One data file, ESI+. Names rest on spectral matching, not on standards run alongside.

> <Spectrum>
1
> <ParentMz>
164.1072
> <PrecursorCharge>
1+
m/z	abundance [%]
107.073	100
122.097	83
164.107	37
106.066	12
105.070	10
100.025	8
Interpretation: C10H14NO+; most likely C10H13NO as [M+H]+. No structure assigned. Class: Benzene and substituted derivatives. RT 4.0 min. Collision energy 60.
Peak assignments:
- 164.107 C10H14NO+ precursor
- 122.097 C8H12N+
- 107.073 C7H9N+•
- 106.066 C7H8N+
- 105.070 C8H9+
Possible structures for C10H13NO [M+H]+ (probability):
- N-(2,4-Dimethylphenyl)acetamide, CC(=O)Nc1ccc(C)cc1C: 0.05
- N-(5-methyl-3-methylidenecyclohexa-1,5-dien-1-yl)acetamide, C=C1C=C(NC(C)=O)C=C(C)C1: 0.05
- N-(3,4-dimethylphenyl)acetamide, CC(=O)Nc1ccc(C)c(C)c1: 0.03
- other: 0.87

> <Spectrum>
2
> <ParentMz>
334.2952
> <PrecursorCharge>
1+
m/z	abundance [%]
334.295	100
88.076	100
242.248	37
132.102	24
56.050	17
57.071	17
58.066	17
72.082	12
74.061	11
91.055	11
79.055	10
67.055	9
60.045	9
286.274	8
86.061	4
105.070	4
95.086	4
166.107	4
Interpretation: Composition C18H40NO4+; not identified further. Class: Organonitrogen compounds. RT 4.4 min. Collision energy 60.
Peak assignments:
- 334.295 C18H40NO4+ precursor
- 132.102 C6H14NO2+
- 105.070 C8H9+
- 95.086 C7H11+
- 91.055 C7H7+
- 88.076 C4H10NO+
- 86.061 C4H8NO+
- 79.055 C6H7+
- 74.061 C3H8NO+
- 72.082 C4H10N+
- 67.055 C5H7+
- 60.045 C2H6NO+
- 58.066 C3H8N+
- 57.071 C4H9+
- 56.050 C3H6N+

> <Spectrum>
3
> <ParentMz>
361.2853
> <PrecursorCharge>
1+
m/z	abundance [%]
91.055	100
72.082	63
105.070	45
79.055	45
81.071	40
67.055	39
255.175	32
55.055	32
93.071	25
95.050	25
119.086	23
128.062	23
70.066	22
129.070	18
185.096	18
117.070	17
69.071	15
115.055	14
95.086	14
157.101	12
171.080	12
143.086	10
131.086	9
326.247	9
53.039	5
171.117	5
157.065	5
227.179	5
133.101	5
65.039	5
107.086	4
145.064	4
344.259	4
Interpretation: Ion formula probably C22H37N2O2+. This ion alone may not settle the call. RT 4.5 min. Collision energy 60.
Peak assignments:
- 185.096 C13H13O+
- 171.080 C12H11O+
- 157.101 C12H13+
- 143.086 C11H11+
- 133.101 C10H13+
- 131.086 C10H11+
- 129.070 C10H9+
- 128.062 C10H8+•
- 119.086 C9H11+
- 117.070 C9H9+
- 115.055 C9H7+
- 107.086 C8H11+
- 105.070 C8H9+
- 95.086 C7H11+
- 95.050 C6H7O+
- 93.071 C7H9+
- 91.055 C7H7+
- 81.071 C6H9+
- 79.055 C6H7+
- 72.082 C4H10N+
- 70.066 C4H8N+
- 69.071 C5H9+
- 67.055 C5H7+
- 65.039 C5H5+
- 55.055 C4H7+
- 53.039 C4H5+

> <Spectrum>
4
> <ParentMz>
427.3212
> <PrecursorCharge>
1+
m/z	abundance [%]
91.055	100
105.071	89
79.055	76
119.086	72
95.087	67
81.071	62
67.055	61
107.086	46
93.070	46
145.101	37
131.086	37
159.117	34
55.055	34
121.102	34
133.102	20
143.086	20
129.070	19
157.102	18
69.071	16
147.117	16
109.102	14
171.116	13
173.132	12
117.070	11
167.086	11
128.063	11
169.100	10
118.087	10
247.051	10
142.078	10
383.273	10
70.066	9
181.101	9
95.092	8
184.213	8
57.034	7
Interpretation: Composition C28H43O3+; not identified further. RT 4.7 min. Collision energy 60.
Peak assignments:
- 167.086 C13H11+
- 159.117 C12H15+
- 157.102 C12H13+
- 147.117 C11H15+
- 145.101 C11H13+
- 143.086 C11H11+
- 133.102 C10H13+
- 131.086 C10H11+
- 129.070 C10H9+
- 128.063 C10H8+•
- 121.102 C9H13+
- 119.086 C9H11+
- 117.070 C9H9+
- 109.102 C8H13+
- 107.086 C8H11+
- 105.071 C8H9+
- 95.087 C7H11+
- 93.070 C7H9+
- 91.055 C7H7+
- 81.071 C6H9+
- 79.055 C6H7+
- 69.071 C5H9+
- 67.055 C5H7+
- 57.034 C3H5O+
- 55.055 C4H7+

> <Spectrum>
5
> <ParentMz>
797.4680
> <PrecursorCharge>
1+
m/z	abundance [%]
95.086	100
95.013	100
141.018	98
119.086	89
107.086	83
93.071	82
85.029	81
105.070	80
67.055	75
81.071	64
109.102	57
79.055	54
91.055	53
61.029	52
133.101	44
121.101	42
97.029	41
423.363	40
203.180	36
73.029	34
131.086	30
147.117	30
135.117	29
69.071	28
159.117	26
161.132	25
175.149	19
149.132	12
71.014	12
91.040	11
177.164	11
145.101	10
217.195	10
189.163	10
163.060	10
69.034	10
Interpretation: C42H68O14, [M+H]+: (3beta,5xi,9xi)-3-{[2-O-(beta-D-Glucopyranosyl)-beta-D-glucopyranosyl]oxy}-23-hydroxyolean-12-en-28-oic acid or an isomer (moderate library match). CC1(C)CCC2(C(=O)O)CCC3(C)C(=CCC4C5(C)CCC(OC6OC(CO)C(O)C(O)C6OC6OC(CO)C(O)C(O)C6O)C(C)(CO)C5CCC43C)C2C1. (Lipids and lipid-like molecules / Prenol lipids). RT 4.7 min. Collision energy 60.
Peak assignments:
- 203.180 C15H23+
- 177.164 C13H21+
- 175.149 C13H19+
- 159.117 C12H15+
- 147.117 C11H15+
- 145.101 C11H13+
- 135.117 C10H15+
- 133.101 C10H13+
- 131.086 C10H11+
- 121.101 C9H13+
- 119.086 C9H11+
- 109.102 C8H13+
- 107.086 C8H11+
- 105.070 C8H9+
- 97.029 C5H5O2+
- 95.086 C7H11+
- 93.071 C7H9+
- 91.055 C7H7+
- 85.029 C4H5O2+
- 81.071 C6H9+
- 79.055 C6H7+
- 69.071 C5H9+
- 69.034 C4H5O+
- 67.055 C5H7+
- 61.029 C2H5O2+

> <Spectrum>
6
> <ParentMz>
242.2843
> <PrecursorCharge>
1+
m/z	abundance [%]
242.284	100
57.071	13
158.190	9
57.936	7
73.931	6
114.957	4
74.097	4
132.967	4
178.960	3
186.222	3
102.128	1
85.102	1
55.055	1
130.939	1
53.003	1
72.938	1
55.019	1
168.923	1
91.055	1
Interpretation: Composition C16H36N+; not identified further. Class: Organonitrogen compounds. RT 4.7 min. Collision energy 60.
Peak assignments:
- 242.284 C16H36N+ precursor
- 186.222 C12H28N+
- 158.190 C10H24N+
- 102.128 C6H16N+
- 85.102 C6H13+
- 74.097 C4H12N+
- 57.071 C4H9+
- 55.055 C4H7+

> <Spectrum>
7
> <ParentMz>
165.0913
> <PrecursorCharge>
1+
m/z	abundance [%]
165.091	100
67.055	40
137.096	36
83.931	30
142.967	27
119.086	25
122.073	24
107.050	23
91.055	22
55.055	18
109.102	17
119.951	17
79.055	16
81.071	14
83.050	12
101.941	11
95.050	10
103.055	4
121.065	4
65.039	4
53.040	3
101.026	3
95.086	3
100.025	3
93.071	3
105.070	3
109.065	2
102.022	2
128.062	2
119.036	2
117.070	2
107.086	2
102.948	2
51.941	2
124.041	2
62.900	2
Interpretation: Composition C10H13O2+; not identified further. RT 4.8 min. Collision energy 60.
Peak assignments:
- 165.091 C10H13O2+ precursor
- 137.096 C9H13O+
- 122.073 C8H10O+•
- 121.065 C8H9O+
- 119.086 C9H11+
- 117.070 C9H9+
- 109.102 C8H13+
- 109.065 C7H9O+
- 107.086 C8H11+
- 107.050 C7H7O+
- 105.070 C8H9+
- 103.055 C8H7+
- 95.086 C7H11+
- 95.050 C6H7O+
- 93.071 C7H9+
- 91.055 C7H7+
- 83.050 C5H7O+
- 81.071 C6H9+
- 79.055 C6H7+
- 67.055 C5H7+
- 65.039 C5H5+
- 55.055 C4H7+
- 53.040 C4H5+
Possible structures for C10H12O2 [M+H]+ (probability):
- Duroquinone, CC1=C(C)C(=O)C(C)=C(C)C1=O: 0.25
- CC1=C2CCC(C)C=C2OC1=O: 0.03
- other: 0.72

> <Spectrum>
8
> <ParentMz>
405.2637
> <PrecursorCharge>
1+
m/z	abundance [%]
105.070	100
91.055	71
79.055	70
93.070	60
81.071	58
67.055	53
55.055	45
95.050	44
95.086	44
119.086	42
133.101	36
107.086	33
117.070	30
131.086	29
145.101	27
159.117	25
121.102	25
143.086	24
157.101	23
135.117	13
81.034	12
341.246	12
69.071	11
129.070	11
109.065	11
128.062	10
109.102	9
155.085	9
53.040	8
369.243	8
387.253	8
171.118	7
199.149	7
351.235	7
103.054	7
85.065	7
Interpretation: C24H37O5+; most likely C24H36O5 as [M+H]+. No structure assigned. RT 4.8 min. Collision energy 60.
Peak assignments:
- 351.235 C24H31O2+
- 199.149 C15H19+
- 171.118 C13H15+
- 159.117 C12H15+
- 157.101 C12H13+
- 145.101 C11H13+
- 143.086 C11H11+
- 135.117 C10H15+
- 133.101 C10H13+
- 131.086 C10H11+
- 129.070 C10H9+
- 128.062 C10H8+•
- 121.102 C9H13+
- 119.086 C9H11+
- 117.070 C9H9+
- 109.102 C8H13+
- 109.065 C7H9O+
- 107.086 C8H11+
- 105.070 C8H9+
- 103.054 C8H7+
- 95.086 C7H11+
- 95.050 C6H7O+
- 93.070 C7H9+
- 91.055 C7H7+
- 85.065 C5H9O+
- 81.071 C6H9+
- 81.034 C5H5O+
- 79.055 C6H7+
- 69.071 C5H9+
- 67.055 C5H7+
- 55.055 C4H7+
- 53.040 C4H5+

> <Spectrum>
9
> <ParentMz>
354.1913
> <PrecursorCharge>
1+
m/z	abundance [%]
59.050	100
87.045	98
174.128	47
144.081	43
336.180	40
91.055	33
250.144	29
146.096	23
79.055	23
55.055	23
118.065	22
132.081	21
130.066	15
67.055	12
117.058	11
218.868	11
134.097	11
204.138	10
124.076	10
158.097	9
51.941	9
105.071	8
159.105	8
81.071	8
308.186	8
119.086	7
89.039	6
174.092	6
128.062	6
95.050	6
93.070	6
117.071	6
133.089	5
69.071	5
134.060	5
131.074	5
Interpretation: Composition C18H28NO6+; not identified further. RT 4.8 min. Collision energy 60.
Peak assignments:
- 174.128 C12H16N+
- 174.092 C11H12NO+
- 158.097 C11H12N+
- 146.096 C10H12N+
- 144.081 C10H10N+
- 134.097 C9H12N+
- 134.060 C8H8NO+
- 132.081 C9H10N+
- 130.066 C9H8N+
- 124.076 C7H10NO+
- 119.086 C9H11+
- 118.065 C8H8N+
- 117.071 C9H9+
- 117.058 C8H7N+•
- 105.071 C8H9+
- 95.050 C6H7O+
- 93.070 C7H9+
- 91.055 C7H7+
- 89.039 C7H5+
- 87.045 C4H7O2+
- 81.071 C6H9+
- 79.055 C6H7+
- 69.071 C5H9+
- 67.055 C5H7+
- 59.050 C3H7O+
- 55.055 C4H7+

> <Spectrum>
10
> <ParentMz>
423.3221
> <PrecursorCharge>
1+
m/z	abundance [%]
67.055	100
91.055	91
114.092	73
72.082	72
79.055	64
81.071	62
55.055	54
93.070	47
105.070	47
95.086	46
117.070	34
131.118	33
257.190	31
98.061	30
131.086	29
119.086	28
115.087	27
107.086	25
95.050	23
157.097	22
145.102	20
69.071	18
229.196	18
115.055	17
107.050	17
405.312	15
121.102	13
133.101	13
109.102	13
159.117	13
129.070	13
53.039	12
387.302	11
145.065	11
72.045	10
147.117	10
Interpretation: Ion formula probably C24H43N2O4+. RT 4.9 min. Collision energy 60.
Peak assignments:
- 387.302 C24H39N2O2+
- 229.196 C17H25+
- 159.117 C12H15+
- 157.097 C7H13N2O2+
- 147.117 C11H15+
- 145.102 C11H13+
- 145.065 C10H9O+
- 133.101 C10H13+
- 131.118 C6H15N2O+
- 131.086 C10H11+
- 129.070 C10H9+
- 121.102 C9H13+
- 119.086 C9H11+
- 117.070 C9H9+
- 115.087 C5H11N2O+
- 115.055 C9H7+
- 114.092 C6H12NO+
- 109.102 C8H13+
- 107.086 C8H11+
- 107.050 C7H7O+
- 105.070 C8H9+
- 98.061 C5H8NO+
- 95.086 C7H11+
- 95.050 C6H7O+
- 93.070 C7H9+
- 91.055 C7H7+
- 81.071 C6H9+
- 79.055 C6H7+
- 72.082 C4H10N+
- 72.045 C3H6NO+
- 69.071 C5H9+
- 67.055 C5H7+
- 55.055 C4H7+
- 53.039 C4H5+

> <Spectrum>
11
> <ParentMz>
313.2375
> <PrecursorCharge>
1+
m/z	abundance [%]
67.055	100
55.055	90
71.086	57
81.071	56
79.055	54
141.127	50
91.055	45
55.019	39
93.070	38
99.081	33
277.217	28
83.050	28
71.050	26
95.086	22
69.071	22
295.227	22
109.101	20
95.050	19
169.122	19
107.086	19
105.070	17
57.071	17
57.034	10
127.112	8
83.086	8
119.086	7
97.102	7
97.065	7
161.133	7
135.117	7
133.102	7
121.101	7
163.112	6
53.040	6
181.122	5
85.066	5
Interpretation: Composition C18H33O4+; not identified further. RT 4.9 min. Collision energy 60.
Peak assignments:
- 277.217 C18H29O2+
- 163.112 C11H15O+
- 161.133 C12H17+
- 141.127 C9H17O+
- 135.117 C10H15+
- 133.102 C10H13+
- 127.112 C8H15O+
- 121.101 C9H13+
- 119.086 C9H11+
- 109.101 C8H13+
- 107.086 C8H11+
- 105.070 C8H9+
- 99.081 C6H11O+
- 97.102 C7H13+
- 97.065 C6H9O+
- 95.086 C7H11+
- 95.050 C6H7O+
- 93.070 C7H9+
- 91.055 C7H7+
- 85.066 C5H9O+
- 83.086 C6H11+
- 83.050 C5H7O+
- 81.071 C6H9+
- 79.055 C6H7+
- 71.086 C5H11+
- 71.050 C4H7O+
- 69.071 C5H9+
- 67.055 C5H7+
- 57.071 C4H9+
- 57.034 C3H5O+
- 55.055 C4H7+
- 55.019 C3H3O+
- 53.040 C4H5+

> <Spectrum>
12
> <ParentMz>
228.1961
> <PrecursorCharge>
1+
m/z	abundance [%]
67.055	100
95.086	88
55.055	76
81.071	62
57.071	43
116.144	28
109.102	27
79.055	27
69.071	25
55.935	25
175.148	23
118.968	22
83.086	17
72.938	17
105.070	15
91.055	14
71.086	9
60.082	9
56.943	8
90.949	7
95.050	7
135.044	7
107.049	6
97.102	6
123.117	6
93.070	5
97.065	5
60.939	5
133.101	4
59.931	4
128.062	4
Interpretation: Composition C13H26NO2+; not identified further. RT 5.0 min. Collision energy 60.
Peak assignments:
- 175.148 C13H19+
- 133.101 C10H13+
- 123.117 C9H15+
- 116.144 C7H18N+
- 109.102 C8H13+
- 107.049 C7H7O+
- 105.070 C8H9+
- 97.102 C7H13+
- 97.065 C6H9O+
- 95.086 C7H11+
- 95.050 C6H7O+
- 93.070 C7H9+
- 91.055 C7H7+
- 83.086 C6H11+
- 81.071 C6H9+
- 79.055 C6H7+
- 71.086 C5H11+
- 69.071 C5H9+
- 67.055 C5H7+
- 60.082 C3H10N+
- 57.071 C4H9+
- 55.055 C4H7+
Possible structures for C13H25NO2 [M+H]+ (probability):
- 13-aminotridec-8-enoic acid, NCCCCC=CCCCCCCC(=O)O: 0.23
- 12-oxotridecanamide, CC(=O)CCCCCCCCCCC(N)=O: 0.17
- other: 0.60

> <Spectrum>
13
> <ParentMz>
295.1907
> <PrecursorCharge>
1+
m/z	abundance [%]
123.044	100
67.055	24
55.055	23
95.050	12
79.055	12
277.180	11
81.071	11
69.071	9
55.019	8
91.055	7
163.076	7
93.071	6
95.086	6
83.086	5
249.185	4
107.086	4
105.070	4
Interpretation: C17H27O4+; most likely C17H26O4 as [M+H]+. No structure assigned. RT 5.1 min. Collision energy 60.
Peak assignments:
- 163.076 C10H11O2+
- 123.044 C7H7O2+
- 107.086 C8H11+
- 105.070 C8H9+
- 95.086 C7H11+
- 95.050 C6H7O+
- 93.071 C7H9+
- 91.055 C7H7+
- 83.086 C6H11+
- 81.071 C6H9+
- 79.055 C6H7+
- 69.071 C5H9+
- 67.055 C5H7+
- 55.055 C4H7+
- 55.019 C3H3O+
Possible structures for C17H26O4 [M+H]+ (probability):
- O=C(O)CCCCCCCCCCc1cc(O)cc(O)c1 (in silico): 0.12
- 11-(3,4-dihydroxyphenyl)undecanoic acid, O=C(O)CCCCCCCCCCc1ccc(O)c(O)c1: 0.04
- 1-(3,5-dihydroxyphenyl)nonan-2-yl acetate, CCCCCCCC(Cc1cc(O)cc(O)c1)OC(C)=O: 0.03
- other: 0.81

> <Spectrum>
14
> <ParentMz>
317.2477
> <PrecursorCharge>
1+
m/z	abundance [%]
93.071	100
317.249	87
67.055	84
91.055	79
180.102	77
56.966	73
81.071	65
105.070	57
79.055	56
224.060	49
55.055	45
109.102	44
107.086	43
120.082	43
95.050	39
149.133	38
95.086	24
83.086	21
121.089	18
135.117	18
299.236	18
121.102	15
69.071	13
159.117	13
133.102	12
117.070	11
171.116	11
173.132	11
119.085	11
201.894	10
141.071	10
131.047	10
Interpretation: The ion is best explained as C21H33O2+. RT 5.4 min. Collision energy 60.
Peak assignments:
- 317.249 C21H33O2+ precursor
- 149.133 C11H17+
- 141.071 C11H9+
- 135.117 C10H15+
- 133.102 C10H13+
- 121.102 C9H13+
- 117.070 C9H9+
- 109.102 C8H13+
- 107.086 C8H11+
- 105.070 C8H9+
- 95.086 C7H11+
- 95.050 C6H7O+
- 93.071 C7H9+
- 91.055 C7H7+
- 83.086 C6H11+
- 81.071 C6H9+
- 79.055 C6H7+
- 69.071 C5H9+
- 67.055 C5H7+
- 55.055 C4H7+

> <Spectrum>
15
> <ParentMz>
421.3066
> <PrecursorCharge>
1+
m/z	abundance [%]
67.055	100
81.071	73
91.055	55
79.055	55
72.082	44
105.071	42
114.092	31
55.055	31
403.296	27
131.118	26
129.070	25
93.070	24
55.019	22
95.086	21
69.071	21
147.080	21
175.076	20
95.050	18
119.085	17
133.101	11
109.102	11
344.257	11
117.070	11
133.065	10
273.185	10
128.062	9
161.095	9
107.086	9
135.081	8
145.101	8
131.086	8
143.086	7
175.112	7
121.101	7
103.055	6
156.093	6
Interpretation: C24H41N2O4+; most likely C24H40N2O4 as [M+H]+. No structure assigned. RT 5.6 min. Collision energy 60.
Peak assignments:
- 175.112 C12H15O+
- 175.076 C11H11O2+
- 147.080 C10H11O+
- 145.101 C11H13+
- 143.086 C11H11+
- 135.081 C9H11O+
- 133.101 C10H13+
- 133.065 C9H9O+
- 131.118 C6H15N2O+
- 131.086 C10H11+
- 129.070 C10H9+
- 121.101 C9H13+
- 119.085 C9H11+
- 117.070 C9H9+
- 114.092 C6H12NO+
- 109.102 C8H13+
- 107.086 C8H11+
- 105.071 C8H9+
- 103.055 C8H7+
- 95.086 C7H11+
- 95.050 C6H7O+
- 93.070 C7H9+
- 91.055 C7H7+
- 81.071 C6H9+
- 79.055 C6H7+
- 72.082 C4H10N+
- 69.071 C5H9+
- 67.055 C5H7+
- 55.055 C4H7+
- 55.019 C3H3O+

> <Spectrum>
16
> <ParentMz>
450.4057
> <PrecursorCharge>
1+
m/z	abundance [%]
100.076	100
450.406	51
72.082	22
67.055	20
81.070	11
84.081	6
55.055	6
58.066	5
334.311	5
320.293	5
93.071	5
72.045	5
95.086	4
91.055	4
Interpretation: C27H52N3O2+; most likely C27H51N3O2 as [M+H]+. No structure assigned. RT 5.6 min. Collision energy 60.
Peak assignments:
- 450.406 C27H52N3O2+ precursor
- 100.076 C5H10NO+
- 95.086 C7H11+
- 93.071 C7H9+
- 91.055 C7H7+
- 84.081 C5H10N+
- 81.070 C6H9+
- 72.082 C4H10N+
- 72.045 C3H6NO+
- 67.055 C5H7+
- 58.066 C3H8N+
- 55.055 C4H7+
Possible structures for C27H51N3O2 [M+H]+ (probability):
- CCCCCC=CCC=CCCCCCCCC(=O)NCCCCNCCCNC(C)=O (in silico): 0.17
- other: 0.83

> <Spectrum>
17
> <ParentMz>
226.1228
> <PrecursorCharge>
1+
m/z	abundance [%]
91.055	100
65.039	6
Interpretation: Composition C15H16NO+; not identified further. RT 5.6 min. Collision energy 60.
Peak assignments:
- 91.055 C7H7+
- 65.039 C5H5+

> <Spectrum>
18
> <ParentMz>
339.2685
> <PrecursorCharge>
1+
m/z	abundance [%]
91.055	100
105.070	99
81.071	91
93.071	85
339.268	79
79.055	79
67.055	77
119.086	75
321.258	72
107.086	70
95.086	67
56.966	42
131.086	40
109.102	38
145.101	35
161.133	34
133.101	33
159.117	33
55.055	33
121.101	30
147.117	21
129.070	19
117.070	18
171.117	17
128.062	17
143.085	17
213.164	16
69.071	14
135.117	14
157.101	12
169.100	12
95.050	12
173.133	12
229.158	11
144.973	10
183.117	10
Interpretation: Composition C24H35O+; not identified further. RT 5.9 min. Collision energy 60.
Peak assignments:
- 339.268 C24H35O+ precursor
- 213.164 C16H21+
- 183.117 C14H15+
- 173.133 C13H17+
- 171.117 C13H15+
- 161.133 C12H17+
- 147.117 C11H15+
- 145.101 C11H13+
- 143.085 C11H11+
- 135.117 C10H15+
- 133.101 C10H13+
- 131.086 C10H11+
- 129.070 C10H9+
- 128.062 C10H8+•
- 121.101 C9H13+
- 119.086 C9H11+
- 117.070 C9H9+
- 109.102 C8H13+
- 107.086 C8H11+
- 105.070 C8H9+
- 95.086 C7H11+
- 95.050 C6H7O+
- 93.071 C7H9+
- 91.055 C7H7+
- 81.071 C6H9+
- 79.055 C6H7+
- 69.071 C5H9+
- 67.055 C5H7+
- 55.055 C4H7+

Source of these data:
Source: Rattus norvegicus
Instrument: Thermo Q Exactive Orbitrap
Health: healthy control
Material: feces
Treatment: normal saline (control)
Run details: sample source: normal saline; duration: 2 weeks; concentration: 0.90%
Project: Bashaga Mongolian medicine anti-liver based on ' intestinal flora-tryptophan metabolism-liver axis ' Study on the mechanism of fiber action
